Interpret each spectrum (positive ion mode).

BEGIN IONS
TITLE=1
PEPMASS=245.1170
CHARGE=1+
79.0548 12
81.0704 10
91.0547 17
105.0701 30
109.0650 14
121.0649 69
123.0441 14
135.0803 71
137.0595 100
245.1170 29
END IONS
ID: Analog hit: Dihydroresveratrol | Oc1ccc(CCc2cc(O)cc(O)c2)cc1 | [M+H]+ | delta +14.0157 | +CH2. That gives C15H16O3 ([M+H]+). Suggests one more CH2 (methylated form or homolog). The formula is firmer than the structure. CE 27.5.
Annotated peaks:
m/z 245.1170 precursor
m/z 137.0595 C8H9O2+
m/z 135.0803 C9H11O+
m/z 123.0441 C7H7O2+
m/z 121.0649 C8H9O+
m/z 109.0650 C7H9O+
m/z 105.0701 C8H9+
m/z 91.0547 C7H7+
m/z 81.0704 C6H9+
m/z 79.0548 C6H7+

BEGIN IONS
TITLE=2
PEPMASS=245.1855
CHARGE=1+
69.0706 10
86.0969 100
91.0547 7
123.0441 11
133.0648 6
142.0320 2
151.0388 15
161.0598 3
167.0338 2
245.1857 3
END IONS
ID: C12H25N2O3+; most likely C12H24N2O3 as [M+H]+. No structure assigned. Class: Carboxylic acids and derivatives. CE 27.5.
Possible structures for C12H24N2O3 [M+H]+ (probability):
Isoleucylisoleucine, CCC(C)C(N)C(=O)NC(C(=O)O)C(C)CC (6%)
Leucylleucine, CC(C)CC(N)C(=O)NC(CC(C)C)C(=O)O (5%)
H-Leu-Ile-OH, CCC(C)C(NC(=O)C(N)CC(C)C)C(=O)O (5%)
H-Ile-Leu-OH, CCC(C)C(N)C(=O)NC(CC(C)C)C(=O)O (4%)
other (80%)
Annotated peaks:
m/z 245.1857 precursor
m/z 133.0648 C9H9O+
m/z 123.0441 C7H7O2+
m/z 91.0547 C7H7+
m/z 86.0969 C5H12N+
m/z 69.0706 C5H9+

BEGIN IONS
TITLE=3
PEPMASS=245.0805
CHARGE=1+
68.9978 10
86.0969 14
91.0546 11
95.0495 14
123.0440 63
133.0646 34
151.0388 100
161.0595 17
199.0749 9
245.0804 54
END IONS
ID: Formula C14H12O4 ([M+H]+), rings plus double bonds: 9. No structure assigned. CE 27.5.
Annotated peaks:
m/z 245.0804 precursor
m/z 199.0749 C13H11O2+ (loss of CH2O2)
m/z 161.0595 C10H9O2+ (loss of C4H4O2)
m/z 151.0388 C8H7O3+ (loss of C6H6O)
m/z 133.0646 C9H9O+
m/z 123.0440 C7H7O2+
m/z 95.0495 C6H7O+
m/z 91.0546 C7H7+
m/z 68.9978 C3HO2+

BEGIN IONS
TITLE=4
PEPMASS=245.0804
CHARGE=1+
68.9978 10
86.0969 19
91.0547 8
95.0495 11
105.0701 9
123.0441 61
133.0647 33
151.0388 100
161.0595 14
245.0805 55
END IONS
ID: Best formula C14H12O4 as [M+H]+; not identified further. CE 27.5.
Annotated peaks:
m/z 245.0805 precursor
m/z 161.0595 C10H9O2+ (loss of C4H4O2)
m/z 151.0388 C8H7O3+ (loss of C6H6O)
m/z 133.0647 C9H9O+
m/z 123.0441 C7H7O2+
m/z 105.0701 C8H9+
m/z 95.0495 C6H7O+
m/z 91.0547 C7H7+
m/z 68.9978 C3HO2+

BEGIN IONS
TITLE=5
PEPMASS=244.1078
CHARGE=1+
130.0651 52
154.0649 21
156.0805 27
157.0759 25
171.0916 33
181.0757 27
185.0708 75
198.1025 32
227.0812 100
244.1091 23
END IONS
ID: C13H14N3O2+; most likely C13H13N3O2 as [M+H]+. No structure assigned. CE 27.5.
Possible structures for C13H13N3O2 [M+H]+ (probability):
N#CCn1cc(CC(N)C(=O)O)c2ccccc21 (in silico) (13%)
other (87%)
Annotated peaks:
m/z 244.1091 precursor
m/z 227.0812 C13H11N2O2+ (loss of NH3)
m/z 198.1025 C12H12N3+ (loss of CH2O2)
m/z 185.0708 C11H9N2O+ (loss of C2H5NO)
m/z 181.0757 C12H9N2+ (loss of CH5NO2)
m/z 171.0916 C11H11N2+ (loss of C2H3NO2)
m/z 157.0759 C10H9N2+ (loss of C3H5NO2)
m/z 156.0805 C11H10N+ (loss of C2H4N2O2)
m/z 154.0649 C11H8N+ (loss of C2H6N2O2)
m/z 130.0651 C9H8N+

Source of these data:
Species named by the depositors: Dioscorea bulbifera
Instrument: Q Exactive
Study: Reference metabolome of Dioscorea bulbifera, several tissues, redundant spectra removed
